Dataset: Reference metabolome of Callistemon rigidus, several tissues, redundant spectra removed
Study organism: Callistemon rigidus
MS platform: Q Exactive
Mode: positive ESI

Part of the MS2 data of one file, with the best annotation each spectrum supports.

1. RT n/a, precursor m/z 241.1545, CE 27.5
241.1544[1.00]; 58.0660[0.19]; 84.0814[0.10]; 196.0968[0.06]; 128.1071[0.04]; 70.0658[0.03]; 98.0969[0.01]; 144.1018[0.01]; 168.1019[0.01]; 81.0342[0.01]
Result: Composition C12H21N2O3+; not identified further. (p = 1.00).
Structure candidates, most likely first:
N,N-dimethyl-prolyl-proline, C[N+]1(C)CCCC1C(=O)N1CCCC1C(=O)O as [M]+: 30%
CN(C)CCC=CC(=O)N1CCCC1C(=O)O as [M+H]+ (in silico): 3%
other: 67%
Assigned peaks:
58.0660 C3H8N+ (loss of C9H13NO3)
70.0658 C4H8N+ (loss of C8H13NO3)
84.0814 C5H10N+ (loss of C7H11NO3)
98.0969 C6H12N+ (loss of C6H9NO3)
128.1071 C7H14NO+ (loss of C5H7NO2)
144.1018 C7H14NO2+ (loss of C5H7NO)
168.1019 C9H14NO2+ (loss of C3H7NO)
196.0968 C10H14NO3+ (loss of C2H7N)
241.1544 C12H21N2O3+ precursor

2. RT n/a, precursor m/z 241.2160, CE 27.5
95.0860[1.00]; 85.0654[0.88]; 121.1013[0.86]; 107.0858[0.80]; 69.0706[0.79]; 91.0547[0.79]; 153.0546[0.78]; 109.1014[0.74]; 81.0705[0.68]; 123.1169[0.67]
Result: Ion C15H29O2+, likely [M+H]+ of C15H28O2; structure open. (p = 0.91).
Assigned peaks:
69.0706 C5H9+ (loss of C10H20O2)
81.0705 C6H9+ (loss of C9H20O2)
85.0654 C5H9O+ (loss of C10H20O)
91.0547 C7H7+ (loss of C8H22O2)
95.0860 C7H11+ (loss of C8H18O2)
107.0858 C8H11+ (loss of C7H18O2)
109.1014 C8H13+ (loss of C7H16O2)
121.1013 C9H13+ (loss of C6H16O2)
123.1169 C9H15+ (loss of C6H14O2)

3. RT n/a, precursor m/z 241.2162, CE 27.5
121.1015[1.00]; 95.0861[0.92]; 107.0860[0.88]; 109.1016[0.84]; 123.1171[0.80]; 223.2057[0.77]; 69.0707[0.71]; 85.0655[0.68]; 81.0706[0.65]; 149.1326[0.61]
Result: Ion C15H29O2+, likely [M+H]+ of C15H28O2; structure open. (p = 0.91).
Assigned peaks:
69.0707 C5H9+ (loss of C10H20O2)
81.0706 C6H9+ (loss of C9H20O2)
85.0655 C5H9O+ (loss of C10H20O)
95.0861 C7H11+ (loss of C8H18O2)
107.0860 C8H11+ (loss of C7H18O2)
109.1016 C8H13+ (loss of C7H16O2)
121.1015 C9H13+ (loss of C6H16O2)
123.1171 C9H15+ (loss of C6H14O2)
223.2057 C15H27O+ (loss of H2O)

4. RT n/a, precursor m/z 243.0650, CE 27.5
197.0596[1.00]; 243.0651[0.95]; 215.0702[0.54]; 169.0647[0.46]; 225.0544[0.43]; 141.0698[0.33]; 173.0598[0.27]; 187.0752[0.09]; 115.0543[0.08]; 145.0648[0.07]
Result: Ion C14H11O4+, likely [M+H]+ of C14H10O4; structure open. (p = 0.89).
Structure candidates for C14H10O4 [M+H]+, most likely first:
piceatannolquinone, O=C1C=CC(C=Cc2cc(O)cc(O)c2)=CC1=O: 13%
Moracin M, Oc1cc(O)cc(-c2cc3ccc(O)cc3o2)c1: 5%
4,5-dihydroxy-1,2-dihydroanthracene-9,10-dione, O=C1C2=C(C(=O)c3c(O)cccc31)C(O)=CCC2: 3%
other: 79%
Assigned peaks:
115.0543 C9H7+ (loss of C5H4O4)
141.0698 C11H9+ (loss of C3H2O4)
145.0648 C10H9O+ (loss of C4H2O3)
169.0647 C12H9O+ (loss of C2H2O3)
173.0598 C11H9O2+ (loss of C3H2O2)
187.0752 C12H11O2+ (loss of C2O2)
197.0596 C13H9O2+ (loss of CH2O2)
215.0702 C13H11O3+ (loss of CO)
225.0544 C14H9O3+ (loss of H2O)
243.0651 C14H11O4+ precursor

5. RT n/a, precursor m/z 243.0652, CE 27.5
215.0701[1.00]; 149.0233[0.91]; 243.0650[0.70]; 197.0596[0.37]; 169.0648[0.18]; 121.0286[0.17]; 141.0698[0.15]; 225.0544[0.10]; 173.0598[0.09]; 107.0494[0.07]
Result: Ion C14H11O4+, likely [M+H]+ of C14H10O4; structure open. (p = 0.83).
Structure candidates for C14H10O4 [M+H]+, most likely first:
6-hydroxy-3-(4-hydroxyphenyl)-3H-1-benzofuran-2-one, O=C1Oc2cc(O)ccc2C1c1ccc(O)cc1: 22%
other: 78%
Assigned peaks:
107.0494 C7H7O+ (loss of C7H4O3)
121.0286 C7H5O2+ (loss of C7H6O2)
141.0698 C11H9+ (loss of C3H2O4)
149.0233 C8H5O3+ (loss of C6H6O)
169.0648 C12H9O+ (loss of C2H2O3)
173.0598 C11H9O2+ (loss of C3H2O2)
197.0596 C13H9O2+ (loss of CH2O2)
215.0701 C13H11O3+ (loss of CO)
225.0544 C14H9O3+ (loss of H2O)
243.0650 C14H11O4+ precursor

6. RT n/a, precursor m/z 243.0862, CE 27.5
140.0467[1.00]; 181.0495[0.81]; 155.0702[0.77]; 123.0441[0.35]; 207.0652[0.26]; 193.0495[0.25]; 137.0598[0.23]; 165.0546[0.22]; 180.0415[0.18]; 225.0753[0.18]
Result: Ion C11H15O6+, likely [M+H]+ of C11H14O6; structure open. (p = 0.98).
Structure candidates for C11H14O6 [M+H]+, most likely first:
2,3-dihydroxy-1-(4-hydroxy-3,5-dimethoxyphenyl)propan-1-one, COc1cc(C(=O)C(O)CO)cc(OC)c1O: 48%
methyl 2-hydroxy-2-(4-hydroxy-3,5-dimethoxyphenyl)acetate, COC(=O)C(O)c1cc(OC)c(O)c(OC)c1: 4%
other: 48%
Assigned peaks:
123.0441 C7H7O2+ (loss of C4H8O4)
137.0598 C8H9O2+ (loss of C3H6O4)
140.0467 C7H8O3+•
155.0702 C8H11O3+ (loss of C3H4O3)
165.0546 C9H9O3+ (loss of C2H6O3)
180.0415 C9H8O4+•
181.0495 C9H9O4+ (loss of C2H6O2)
193.0495 C10H9O4+ (loss of CH6O2)
207.0652 C11H11O4+ (loss of 2 H2O)
225.0753 C11H13O5+ (loss of H2O)

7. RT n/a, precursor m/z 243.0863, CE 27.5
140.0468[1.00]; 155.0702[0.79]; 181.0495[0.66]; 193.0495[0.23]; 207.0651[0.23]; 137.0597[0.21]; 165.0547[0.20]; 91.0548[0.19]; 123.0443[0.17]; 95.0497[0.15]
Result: Ion C11H15O6+, likely [M+H]+ of C11H14O6; structure open. Likely class: Organooxygen compounds. (p = 0.98).
Structure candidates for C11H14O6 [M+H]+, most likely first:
2,3-dihydroxy-1-(4-hydroxy-3,5-dimethoxyphenyl)propan-1-one, COc1cc(C(=O)C(O)CO)cc(OC)c1O: 48%
methyl 2-hydroxy-2-(4-hydroxy-3,5-dimethoxyphenyl)acetate, COC(=O)C(O)c1cc(OC)c(O)c(OC)c1: 4%
other: 48%
Assigned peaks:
91.0548 C7H7+ (loss of C4H8O6)
95.0497 C6H7O+ (loss of C5H8O5)
123.0443 C7H7O2+ (loss of C4H8O4)
137.0597 C8H9O2+ (loss of C3H6O4)
140.0468 C7H8O3+•
155.0702 C8H11O3+ (loss of C3H4O3)
165.0547 C9H9O3+ (loss of C2H6O3)
181.0495 C9H9O4+ (loss of C2H6O2)
193.0495 C10H9O4+ (loss of CH6O2)
207.0651 C11H11O4+ (loss of 2 H2O)

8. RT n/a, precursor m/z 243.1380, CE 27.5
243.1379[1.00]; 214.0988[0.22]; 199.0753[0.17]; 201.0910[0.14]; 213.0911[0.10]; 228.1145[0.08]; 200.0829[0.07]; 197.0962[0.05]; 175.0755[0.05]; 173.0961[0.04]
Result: Composition C16H19O2+; not identified further. (p = 0.99).
Assigned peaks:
173.0961 C12H13O+ (loss of C4H6O)
175.0755 C11H11O2+ (loss of C5H8)
197.0962 C14H13O+ (loss of C2H6O)
199.0753 C13H11O2+ (loss of C3H8)
200.0829 C13H12O2+•
201.0910 C13H13O2+ (loss of C3H6)
213.0911 C14H13O2+ (loss of C2H6)
214.0988 C14H14O2+•
228.1145 C15H16O2+•
243.1379 C16H19O2+ precursor

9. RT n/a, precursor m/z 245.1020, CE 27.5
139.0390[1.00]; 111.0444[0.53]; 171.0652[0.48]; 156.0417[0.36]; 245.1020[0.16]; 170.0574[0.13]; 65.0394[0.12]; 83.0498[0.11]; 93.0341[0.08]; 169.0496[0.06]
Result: Ion C11H17O6+, likely [M+H]+ of C11H16O6; structure open. (p = 0.92).
Structure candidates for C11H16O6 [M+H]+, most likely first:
3-(4-hydroxy-3,5-dimethoxyphenoxy)propane-1,2-diol, COc1cc(OCC(O)CO)cc(OC)c1O: 14%
COc1cc(O)cc(OC)c1OCC(O)CO (in silico): 3%
other: 83%
Assigned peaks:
65.0394 C5H5+ (loss of C6H12O6)
83.0498 C5H7O+ (loss of C6H10O5)
93.0341 C6H5O+ (loss of C5H12O5)
111.0444 C6H7O2+ (loss of C5H10O4)
139.0390 C7H7O3+ (loss of C4H10O3)
156.0417 C7H8O4+•
169.0496 C8H9O4+ (loss of C3H8O2)
170.0574 C8H10O4+•
171.0652 C8H11O4+ (loss of C3H6O2)
245.1020 C11H17O6+ precursor

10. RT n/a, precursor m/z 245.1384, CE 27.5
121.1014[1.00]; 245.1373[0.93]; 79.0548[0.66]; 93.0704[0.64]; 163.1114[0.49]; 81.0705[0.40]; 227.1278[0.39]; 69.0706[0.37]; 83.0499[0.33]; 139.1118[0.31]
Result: Ion C12H21O5+, likely [M+H]+ of C12H20O5; structure open. (p = 0.91).
Structure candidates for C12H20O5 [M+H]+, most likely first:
Pandangolide 1a, CC1CCCCCC(O)C(=O)C(O)CC(=O)O1: 9%
6-[5-(carboxymethyl)oxolan-2-yl]hexanoic acid, O=C(O)CCCCCC1CCC(CC(=O)O)O1: 5%
O=C(O)CCCCCCCC1OC(=O)CC1O: 3%
other: 83%
Assigned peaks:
69.0706 C5H9+ (loss of C7H12O5)
79.0548 C6H7+ (loss of C6H14O5)
81.0705 C6H9+ (loss of C6H12O5)
83.0499 C5H7O+ (loss of C7H14O4)
93.0704 C7H9+ (loss of C5H12O5)
121.1014 C9H13+ (loss of C3H8O5)
139.1118 C9H15O+ (loss of C3H6O4)
163.1114 C11H15O+ (loss of CH6O4)
227.1278 C12H19O4+ (loss of H2O)
245.1373 C12H21O5+ precursor

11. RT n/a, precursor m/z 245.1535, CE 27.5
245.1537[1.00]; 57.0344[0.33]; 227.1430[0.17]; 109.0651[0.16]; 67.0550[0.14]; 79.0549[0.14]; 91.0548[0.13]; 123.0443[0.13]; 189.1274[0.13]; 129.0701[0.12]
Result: Composition C16H21O2+; not identified further. (p = 0.99).
Structure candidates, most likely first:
CCC(=O)C=CC#CC=CC=CCCCCC=O as [M+H]+ (in silico): 13%
10-(5-ethylfuran-2-yl)deca-5,8-dienoic acid, CCc1ccc(CC=CCC=CCCCC(=O)O)o1 as [M+H-H2O]+: 4%
other: 83%
Assigned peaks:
57.0344 C3H5O+ (loss of C13H16O)
67.0550 C5H7+ (loss of C11H14O2)
79.0549 C6H7+ (loss of C10H14O2)
91.0548 C7H7+ (loss of C9H14O2)
109.0651 C7H9O+ (loss of C9H12O)
123.0443 C7H7O2+ (loss of C9H14)
129.0701 C10H9+ (loss of C6H12O2)
189.1274 C13H17O+ (loss of C3H4O)
227.1430 C16H19O+ (loss of H2O)
245.1537 C16H21O2+ precursor

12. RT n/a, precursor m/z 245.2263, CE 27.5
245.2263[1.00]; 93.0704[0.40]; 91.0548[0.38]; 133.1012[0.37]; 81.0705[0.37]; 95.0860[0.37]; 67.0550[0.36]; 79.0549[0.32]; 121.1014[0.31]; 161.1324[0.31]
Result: Composition C18H29+; not identified further. (p = 1.00).
Assigned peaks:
67.0550 C5H7+ (loss of C13H22)
79.0549 C6H7+ (loss of C12H22)
81.0705 C6H9+ (loss of C12H20)
91.0548 C7H7+ (loss of C11H22)
93.0704 C7H9+ (loss of C11H20)
95.0860 C7H11+ (loss of C11H18)
121.1014 C9H13+ (loss of C9H16)
133.1012 C10H13+ (loss of C8H16)
161.1324 C12H17+ (loss of C6H12)
245.2263 C18H29+ precursor

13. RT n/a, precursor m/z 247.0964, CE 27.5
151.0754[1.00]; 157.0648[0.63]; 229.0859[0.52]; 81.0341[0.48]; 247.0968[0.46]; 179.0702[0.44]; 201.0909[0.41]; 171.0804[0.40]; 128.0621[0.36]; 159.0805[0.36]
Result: Composition C14H15O4+; not identified further. (p = 1.00).
Assigned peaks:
81.0341 C5H5O+ (loss of C9H10O3)
128.0621 C10H8+•
151.0754 C9H11O2+ (loss of C5H4O2)
157.0648 C11H9O+ (loss of C3H6O3)
159.0805 C11H11O+ (loss of C3H4O3)
171.0804 C12H11O+ (loss of C2H4O3)
179.0702 C10H11O3+ (loss of C4H4O)
201.0909 C13H13O2+ (loss of CH2O2)
229.0859 C14H13O3+ (loss of H2O)
247.0968 C14H15O4+ precursor

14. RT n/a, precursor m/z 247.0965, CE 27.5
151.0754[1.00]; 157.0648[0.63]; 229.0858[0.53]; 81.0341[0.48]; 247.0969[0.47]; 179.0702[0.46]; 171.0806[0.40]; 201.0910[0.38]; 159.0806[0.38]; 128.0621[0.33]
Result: Composition C14H15O4+; not identified further. (p = 1.00).
Assigned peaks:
81.0341 C5H5O+ (loss of C9H10O3)
128.0621 C10H8+•
151.0754 C9H11O2+ (loss of C5H4O2)
157.0648 C11H9O+ (loss of C3H6O3)
159.0806 C11H11O+ (loss of C3H4O3)
171.0806 C12H11O+ (loss of C2H4O3)
179.0702 C10H11O3+ (loss of C4H4O)
201.0910 C13H13O2+ (loss of CH2O2)
229.0858 C14H13O3+ (loss of H2O)
247.0969 C14H15O4+ precursor

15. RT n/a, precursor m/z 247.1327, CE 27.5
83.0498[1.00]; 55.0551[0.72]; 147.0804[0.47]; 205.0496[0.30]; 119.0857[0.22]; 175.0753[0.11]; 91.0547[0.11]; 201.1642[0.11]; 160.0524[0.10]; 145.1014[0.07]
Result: Composition C15H19O3+; not identified further. (p = 1.00).
Structure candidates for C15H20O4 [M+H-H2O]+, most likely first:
CC=C(C)C(=O)OCC(C)(O)c1ccc(C)cc1O: 10%
other: 90%
Assigned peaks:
55.0551 C4H7+ (loss of C11H12O3)
83.0498 C5H7O+ (loss of C10H12O2)
91.0547 C7H7+ (loss of C8H12O3)
119.0857 C9H11+ (loss of C6H8O3)
145.1014 C11H13+ (loss of C4H6O3)
147.0804 C10H11O+ (loss of C5H8O2)
175.0753 C11H11O2+ (loss of C4H8O)

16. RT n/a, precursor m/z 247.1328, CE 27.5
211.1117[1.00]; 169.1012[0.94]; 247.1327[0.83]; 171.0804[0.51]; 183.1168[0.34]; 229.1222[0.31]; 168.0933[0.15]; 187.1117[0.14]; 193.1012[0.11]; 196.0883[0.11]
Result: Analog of 8-hydroxy-3-(4-oxopentyl)-3,4-dihydroisochromen-1-one (CC(=O)CCCC1Cc2cccc(O)c2C(=O)O1); mass difference -1.9793, +CH2 -O. Ion C15H19O3+, neutral C15H18O3. The scaffold is a hypothesis.
Assigned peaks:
168.0933 C13H12+•
169.1012 C13H13+ (loss of C2H6O3)
171.0804 C12H11O+ (loss of C3H8O2)
183.1168 C14H15+ (loss of CH2O2 + H2O)
187.1117 C13H15O+ (loss of C2H4O2)
193.1012 C15H13+ (loss of 3 H2O)
196.0883 C14H12O+•
211.1117 C15H15O+ (loss of 2 H2O)
229.1222 C15H17O2+ (loss of H2O)
247.1327 C15H19O3+ precursor

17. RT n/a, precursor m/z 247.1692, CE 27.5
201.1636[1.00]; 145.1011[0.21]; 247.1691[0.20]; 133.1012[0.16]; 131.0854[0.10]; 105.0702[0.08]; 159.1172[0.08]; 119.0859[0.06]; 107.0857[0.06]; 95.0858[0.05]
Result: Composition C16H23O2+; not identified further. (p = 1.00).
Structure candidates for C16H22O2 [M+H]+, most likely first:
C=C1CCCC2(C)CC3OC(=O)C4(CC4)C3CC12: 18%
CC1=C2C3OC(=O)C(C)(C)C3CCC2(C)C=CC1: 3%
other: 79%
Assigned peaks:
95.0858 C7H11+ (loss of C9H12O2)
105.0702 C8H9+ (loss of C8H14O2)
107.0857 C8H11+ (loss of C8H12O2)
119.0859 C9H11+ (loss of C7H12O2)
131.0854 C10H11+ (loss of C6H12O2)
133.1012 C10H13+ (loss of C6H10O2)
145.1011 C11H13+ (loss of C5H10O2)
159.1172 C12H15+ (loss of C4H8O2)
201.1636 C15H21+ (loss of CH2O2)
247.1691 C16H23O2+ precursor

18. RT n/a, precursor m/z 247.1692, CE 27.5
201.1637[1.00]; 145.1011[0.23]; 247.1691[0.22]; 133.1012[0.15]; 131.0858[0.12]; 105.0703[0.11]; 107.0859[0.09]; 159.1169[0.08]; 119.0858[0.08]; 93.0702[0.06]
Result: Ion C16H23O2+, likely [M+H]+ of C16H22O2; structure open. (p = 0.71).
Assigned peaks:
93.0702 C7H9+ (loss of C9H14O2)
105.0703 C8H9+ (loss of C8H14O2)
107.0859 C8H11+ (loss of C8H12O2)
119.0858 C9H11+ (loss of C7H12O2)
131.0858 C10H11+ (loss of C6H12O2)
133.1012 C10H13+ (loss of C6H10O2)
145.1011 C11H13+ (loss of C5H10O2)
159.1169 C12H15+ (loss of C4H8O2)
201.1637 C15H21+ (loss of CH2O2)
247.1691 C16H23O2+ precursor

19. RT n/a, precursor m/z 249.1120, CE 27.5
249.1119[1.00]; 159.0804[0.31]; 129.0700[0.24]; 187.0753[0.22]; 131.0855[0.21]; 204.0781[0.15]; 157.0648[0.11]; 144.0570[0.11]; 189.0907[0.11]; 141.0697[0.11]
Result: Composition C14H17O4+; not identified further. (p = 1.00).
Assigned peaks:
129.0700 C10H9+ (loss of C4H8O4)
131.0855 C10H11+ (loss of C4H6O4)
141.0697 C11H9+ (loss of C3H8O4)
144.0570 C10H8O+•
157.0648 C11H9O+ (loss of C3H8O3)
159.0804 C11H11O+ (loss of C3H6O3)
187.0753 C12H11O2+ (loss of C2H6O2)
189.0907 C12H13O2+ (loss of C2H4O2)
204.0781 C12H12O3+•
249.1119 C14H17O4+ precursor

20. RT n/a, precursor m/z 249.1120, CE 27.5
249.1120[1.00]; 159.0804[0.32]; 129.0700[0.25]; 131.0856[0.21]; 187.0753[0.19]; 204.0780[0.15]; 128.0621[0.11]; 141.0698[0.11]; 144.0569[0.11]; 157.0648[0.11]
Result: Composition C14H17O4+; not identified further. (p = 1.00).
Assigned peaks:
128.0621 C10H8+•
129.0700 C10H9+ (loss of C4H8O4)
131.0856 C10H11+ (loss of C4H6O4)
141.0698 C11H9+ (loss of C3H8O4)
144.0569 C10H8O+•
157.0648 C11H9O+ (loss of C3H8O3)
159.0804 C11H11O+ (loss of C3H6O3)
187.0753 C12H11O2+ (loss of C2H6O2)
204.0780 C12H12O3+•
249.1120 C14H17O4+ precursor

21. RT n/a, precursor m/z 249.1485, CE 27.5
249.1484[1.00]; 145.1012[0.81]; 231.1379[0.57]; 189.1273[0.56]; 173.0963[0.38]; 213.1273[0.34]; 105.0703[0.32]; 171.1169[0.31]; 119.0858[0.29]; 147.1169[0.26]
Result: Ion C15H21O3+, likely [M+H]+ of C15H20O3; structure open. (p = 0.95).
Assigned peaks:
105.0703 C8H9+ (loss of C7H12O3)
119.0858 C9H11+ (loss of C6H10O3)
145.1012 C11H13+ (loss of C4H8O3)
147.1169 C11H15+ (loss of C4H6O3)
171.1169 C13H15+ (loss of C2H6O3)
173.0963 C12H13O+ (loss of C3H8O2)
189.1273 C13H17O+ (loss of C2H4O2)
213.1273 C15H17O+ (loss of 2 H2O)
231.1379 C15H19O2+ (loss of H2O)
249.1484 C15H21O3+ precursor

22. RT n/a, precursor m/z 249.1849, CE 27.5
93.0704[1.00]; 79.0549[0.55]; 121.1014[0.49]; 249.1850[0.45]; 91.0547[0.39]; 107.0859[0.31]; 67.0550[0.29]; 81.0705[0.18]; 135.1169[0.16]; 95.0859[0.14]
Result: Composition C16H25O2+; not identified further. (p = 1.00).
Assigned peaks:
67.0550 C5H7+ (loss of C11H18O2)
79.0549 C6H7+ (loss of C10H18O2)
81.0705 C6H9+ (loss of C10H16O2)
91.0547 C7H7+ (loss of C9H18O2)
93.0704 C7H9+ (loss of C9H16O2)
95.0859 C7H11+ (loss of C9H14O2)
107.0859 C8H11+ (loss of C8H14O2)
121.1014 C9H13+ (loss of C7H12O2)
135.1169 C10H15+ (loss of C6H10O2)
249.1850 C16H25O2+ precursor

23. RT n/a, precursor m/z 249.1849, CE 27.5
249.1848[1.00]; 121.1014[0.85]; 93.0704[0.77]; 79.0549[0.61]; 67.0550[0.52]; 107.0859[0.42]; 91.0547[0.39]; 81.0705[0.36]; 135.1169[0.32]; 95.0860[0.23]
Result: Composition C16H25O2+; not identified further. (p = 1.00).
Assigned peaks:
67.0550 C5H7+ (loss of C11H18O2)
79.0549 C6H7+ (loss of C10H18O2)
81.0705 C6H9+ (loss of C10H16O2)
91.0547 C7H7+ (loss of C9H18O2)
93.0704 C7H9+ (loss of C9H16O2)
95.0860 C7H11+ (loss of C9H14O2)
107.0859 C8H11+ (loss of C8H14O2)
121.1014 C9H13+ (loss of C7H12O2)
135.1169 C10H15+ (loss of C6H10O2)
249.1848 C16H25O2+ precursor

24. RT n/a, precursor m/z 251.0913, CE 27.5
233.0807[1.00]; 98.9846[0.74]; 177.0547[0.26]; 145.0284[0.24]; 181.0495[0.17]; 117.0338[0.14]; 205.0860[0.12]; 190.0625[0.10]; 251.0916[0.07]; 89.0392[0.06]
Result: Ion C13H15O5+, likely [M+H]+ of C13H14O5; structure open. (p = 0.96).
Structure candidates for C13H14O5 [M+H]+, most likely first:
Citrinin, CC1=C2C(=COC(C)C2C)C(=O)C(C(=O)O)=C1O: 14%
COc1cc2oc(C)c(CO)c(=O)c2c(O)c1C (in silico): 7%
other: 79%
Assigned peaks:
89.0392 C7H5+ (loss of C6H10O5)
117.0338 C8H5O+ (loss of C5H10O4)
145.0284 C9H5O2+ (loss of C4H10O3)
177.0547 C10H9O3+ (loss of C3H6O2)
181.0495 C9H9O4+ (loss of C4H6O)
205.0860 C12H13O3+ (loss of CH2O2)
233.0807 C13H13O4+ (loss of H2O)
251.0916 C13H15O5+ precursor

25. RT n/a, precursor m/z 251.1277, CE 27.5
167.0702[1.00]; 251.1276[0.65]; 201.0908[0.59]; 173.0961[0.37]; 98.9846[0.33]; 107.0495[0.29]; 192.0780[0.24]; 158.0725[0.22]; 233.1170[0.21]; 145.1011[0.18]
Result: Composition C14H19O4+; not identified further. (p = 0.99).
Assigned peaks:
107.0495 C7H7O+ (loss of C7H12O3)
145.1011 C11H13+ (loss of C3H6O4)
158.0725 C11H10O+•
167.0702 C9H11O3+ (loss of C5H8O)
173.0961 C12H13O+ (loss of C2H6O3)
192.0780 C11H12O3+•
201.0908 C13H13O2+ (loss of CH6O2)
233.1170 C14H17O3+ (loss of H2O)
251.1276 C14H19O4+ precursor

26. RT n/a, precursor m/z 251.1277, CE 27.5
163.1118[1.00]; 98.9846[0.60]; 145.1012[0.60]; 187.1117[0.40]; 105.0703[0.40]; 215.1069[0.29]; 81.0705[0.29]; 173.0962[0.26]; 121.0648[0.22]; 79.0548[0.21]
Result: Composition C14H19O4+; not identified further. (p = 1.00).
Assigned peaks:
79.0548 C6H7+ (loss of C8H12O4)
81.0705 C6H9+ (loss of C8H10O4)
105.0703 C8H9+ (loss of C6H10O4)
121.0648 C8H9O+ (loss of C6H10O3)
145.1012 C11H13+ (loss of C3H6O4)
163.1118 C11H15O+ (loss of C3H4O3)
173.0962 C12H13O+ (loss of C2H6O3)
187.1117 C13H15O+ (loss of CH2O2 + H2O)
215.1069 C14H15O2+ (loss of 2 H2O)

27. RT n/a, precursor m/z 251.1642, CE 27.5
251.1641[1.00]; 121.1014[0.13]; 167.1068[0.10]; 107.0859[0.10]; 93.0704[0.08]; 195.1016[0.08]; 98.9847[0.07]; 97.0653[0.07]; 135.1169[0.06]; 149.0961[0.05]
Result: Ion C15H23O3+, likely [M+H]+ of C15H22O3; structure open. (p = 0.72).
Assigned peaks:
93.0704 C7H9+ (loss of C8H14O3)
97.0653 C6H9O+ (loss of C9H14O2)
107.0859 C8H11+ (loss of C7H12O3)
121.1014 C9H13+ (loss of C6H10O3)
135.1169 C10H15+ (loss of C5H8O3)
149.0961 C10H13O+ (loss of C5H10O2)
167.1068 C10H15O2+ (loss of C5H8O)
195.1016 C11H15O3+ (loss of C4H8)
251.1641 C15H23O3+ precursor

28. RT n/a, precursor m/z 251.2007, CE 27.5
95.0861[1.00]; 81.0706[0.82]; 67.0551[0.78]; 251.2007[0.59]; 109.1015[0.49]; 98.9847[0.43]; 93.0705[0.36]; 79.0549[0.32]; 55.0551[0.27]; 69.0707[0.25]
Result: Composition C16H27O2+; not identified further. (p = 1.00).
Assigned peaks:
55.0551 C4H7+ (loss of C12H20O2)
67.0551 C5H7+ (loss of C11H20O2)
69.0707 C5H9+ (loss of C11H18O2)
79.0549 C6H7+ (loss of C10H20O2)
81.0706 C6H9+ (loss of C10H18O2)
93.0705 C7H9+ (loss of C9H18O2)
95.0861 C7H11+ (loss of C9H16O2)
109.1015 C8H13+ (loss of C8H14O2)
251.2007 C16H27O2+ precursor

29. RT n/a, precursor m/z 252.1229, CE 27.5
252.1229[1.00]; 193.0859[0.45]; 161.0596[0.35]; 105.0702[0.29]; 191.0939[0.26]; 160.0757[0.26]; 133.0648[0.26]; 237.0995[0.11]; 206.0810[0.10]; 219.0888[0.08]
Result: Composition C13H18NO4+; not identified further. (p = 0.91).
Assigned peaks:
105.0702 C8H9+ (loss of C5H9NO4)
133.0648 C9H9O+ (loss of C4H9NO3)
160.0757 C10H10NO+ (loss of C3H8O3)
161.0596 C10H9O2+ (loss of C3H9NO2)
191.0939 C11H13NO2+•
193.0859 C11H13O3+ (loss of C2H5NO)
206.0810 C11H12NO3+ (loss of C2H6O)
219.0888 C12H13NO3+•
237.0995 C12H15NO4+•
252.1229 C13H18NO4+ precursor

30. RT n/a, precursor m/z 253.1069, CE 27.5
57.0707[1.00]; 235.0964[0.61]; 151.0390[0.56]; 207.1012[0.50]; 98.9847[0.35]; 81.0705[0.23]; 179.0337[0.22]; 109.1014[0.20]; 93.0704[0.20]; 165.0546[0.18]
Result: Ion C13H17O5+, likely [M+H]+ of C13H16O5; structure open. (p = 0.95).
Structure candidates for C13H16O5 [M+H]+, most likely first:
CCC(C)C(=O)c1c(O)cc(O)cc1CC(=O)O: 15%
other: 85%
Assigned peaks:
57.0707 C4H9+ (loss of C9H8O5)
81.0705 C6H9+ (loss of C7H8O5)
93.0704 C7H9+ (loss of C6H8O5)
109.1014 C8H13+ (loss of C5H4O5)
151.0390 C8H7O3+ (loss of C5H10O2)
165.0546 C9H9O3+ (loss of C4H8O2)
179.0337 C9H7O4+ (loss of C4H10O)
207.1012 C12H15O3+ (loss of CH2O2)
235.0964 C13H15O4+ (loss of H2O)

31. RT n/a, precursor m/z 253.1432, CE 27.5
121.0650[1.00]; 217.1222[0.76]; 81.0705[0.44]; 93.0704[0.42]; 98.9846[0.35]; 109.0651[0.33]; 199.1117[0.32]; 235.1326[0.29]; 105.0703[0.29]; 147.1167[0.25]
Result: Composition C14H21O4+; not identified further. (p = 1.00).
Assigned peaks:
81.0705 C6H9+ (loss of C8H12O4)
93.0704 C7H9+ (loss of C7H12O4)
105.0703 C8H9+ (loss of C6H12O4)
109.0651 C7H9O+ (loss of C7H12O3)
121.0650 C8H9O+ (loss of C6H12O3)
147.1167 C11H15+ (loss of C3H6O4)
199.1117 C14H15O+ (loss of 3 H2O)
217.1222 C14H17O2+ (loss of 2 H2O)
235.1326 C14H19O3+ (loss of H2O)

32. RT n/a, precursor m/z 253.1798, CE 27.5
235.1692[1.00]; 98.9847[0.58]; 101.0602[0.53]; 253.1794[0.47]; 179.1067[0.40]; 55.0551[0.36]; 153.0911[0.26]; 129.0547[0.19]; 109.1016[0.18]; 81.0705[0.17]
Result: Composition C15H25O3+; not identified further. (p = 1.00).
Assigned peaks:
55.0551 C4H7+ (loss of C11H18O3)
81.0705 C6H9+ (loss of C9H16O3)
101.0602 C5H9O2+ (loss of C10H16O)
109.1016 C8H13+ (loss of C7H12O3)
129.0547 C6H9O3+ (loss of C9H16)
153.0911 C9H13O2+ (loss of C6H12O)
179.1067 C11H15O2+ (loss of C4H10O)
235.1692 C15H23O2+ (loss of H2O)
253.1794 C15H25O3+ precursor

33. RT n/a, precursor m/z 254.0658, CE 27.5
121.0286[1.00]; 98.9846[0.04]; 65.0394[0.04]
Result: Composition C11H12NO6+; not identified further. (p = 1.00).
Assigned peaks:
65.0394 C5H5+ (loss of C6H7NO6)
121.0286 C7H5O2+ (loss of C4H7NO4)

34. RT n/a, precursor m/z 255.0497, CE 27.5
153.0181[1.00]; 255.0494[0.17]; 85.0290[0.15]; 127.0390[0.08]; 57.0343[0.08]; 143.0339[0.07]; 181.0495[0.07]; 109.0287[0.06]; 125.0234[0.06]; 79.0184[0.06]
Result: Ion C11H11O7+, likely [M+H]+ of C11H10O7; structure open. Likely class: Benzene and substituted derivatives. (p = 0.79).
Assigned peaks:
57.0343 C3H5O+ (loss of C8H6O6)
79.0184 C5H3O+ (loss of C6H8O6)
85.0290 C4H5O2+ (loss of C7H6O5)
109.0287 C6H5O2+ (loss of C5H6O5)
125.0234 C6H5O3+ (loss of C5H6O4)
127.0390 C6H7O3+ (loss of C5H4O4)
143.0339 C6H7O4+ (loss of C5H4O3)
153.0181 C7H5O4+ (loss of C4H6O3)
181.0495 C9H9O4+ (loss of C2H2O3)
255.0494 C11H11O7+ precursor

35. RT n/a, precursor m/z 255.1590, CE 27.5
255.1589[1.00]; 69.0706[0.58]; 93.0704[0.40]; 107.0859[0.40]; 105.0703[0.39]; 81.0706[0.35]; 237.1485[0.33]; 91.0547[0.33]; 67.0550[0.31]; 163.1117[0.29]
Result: Composition C14H23O4+; not identified further. (p = 1.00).
Assigned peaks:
67.0550 C5H7+ (loss of C9H16O4)
69.0706 C5H9+ (loss of C9H14O4)
81.0706 C6H9+ (loss of C8H14O4)
91.0547 C7H7+ (loss of C7H16O4)
93.0704 C7H9+ (loss of C7H14O4)
105.0703 C8H9+ (loss of C6H14O4)
107.0859 C8H11+ (loss of C6H12O4)
163.1117 C11H15O+ (loss of C3H8O3)
237.1485 C14H21O3+ (loss of H2O)
255.1589 C14H23O4+ precursor

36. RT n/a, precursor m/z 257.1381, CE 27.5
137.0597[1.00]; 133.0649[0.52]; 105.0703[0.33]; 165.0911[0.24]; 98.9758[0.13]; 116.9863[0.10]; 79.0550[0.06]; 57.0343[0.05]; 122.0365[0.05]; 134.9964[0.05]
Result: Ion C13H21O5+, likely [M+H]+ of C13H20O5; structure open. (p = 0.97).
Structure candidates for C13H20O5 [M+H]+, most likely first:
2-[4-(3-Hydroxypropyl)-2-methoxyphenoxy]-1,3-propanediol, COc1cc(CCCO)ccc1OC(CO)CO: 50%
other: 50%
Assigned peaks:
57.0343 C3H5O+
79.0550 C6H7+ (loss of C7H14O5)
105.0703 C8H9+ (loss of C5H12O5)
133.0649 C9H9O+ (loss of C4H12O4)
137.0597 C8H9O2+ (loss of C5H12O3)
165.0911 C10H13O2+ (loss of C3H8O3)

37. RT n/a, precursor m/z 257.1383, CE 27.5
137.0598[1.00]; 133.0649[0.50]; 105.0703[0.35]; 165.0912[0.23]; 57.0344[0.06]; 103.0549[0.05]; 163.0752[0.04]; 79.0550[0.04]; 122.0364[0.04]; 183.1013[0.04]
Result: Ion C13H21O5+, likely [M+H]+ of C13H20O5; structure open. (p = 1.00).
Structure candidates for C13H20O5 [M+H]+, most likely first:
2-[4-(3-Hydroxypropyl)-2-methoxyphenoxy]-1,3-propanediol, COc1cc(CCCO)ccc1OC(CO)CO: 50%
other: 50%
Assigned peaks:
57.0344 C3H5O+
79.0550 C6H7+ (loss of C7H14O5)
103.0549 C8H7+ (loss of C5H14O5)
105.0703 C8H9+ (loss of C5H12O5)
133.0649 C9H9O+ (loss of C4H12O4)
137.0598 C8H9O2+ (loss of C5H12O3)
163.0752 C10H11O2+ (loss of C3H10O3)
165.0912 C10H13O2+ (loss of C3H8O3)

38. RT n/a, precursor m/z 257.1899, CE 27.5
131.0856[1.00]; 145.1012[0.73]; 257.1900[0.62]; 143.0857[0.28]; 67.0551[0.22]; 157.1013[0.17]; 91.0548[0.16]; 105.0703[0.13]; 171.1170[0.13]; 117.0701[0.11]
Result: Composition C18H25O+; not identified further. (p = 1.00).
Assigned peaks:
67.0551 C5H7+ (loss of C13H18O)
91.0548 C7H7+ (loss of C11H18O)
105.0703 C8H9+ (loss of C10H16O)
117.0701 C9H9+ (loss of C9H16O)
131.0856 C10H11+ (loss of C8H14O)
143.0857 C11H11+ (loss of C7H14O)
145.1012 C11H13+ (loss of C7H12O)
157.1013 C12H13+ (loss of C6H12O)
171.1170 C13H15+ (loss of C5H10O)
257.1900 C18H25O+ precursor
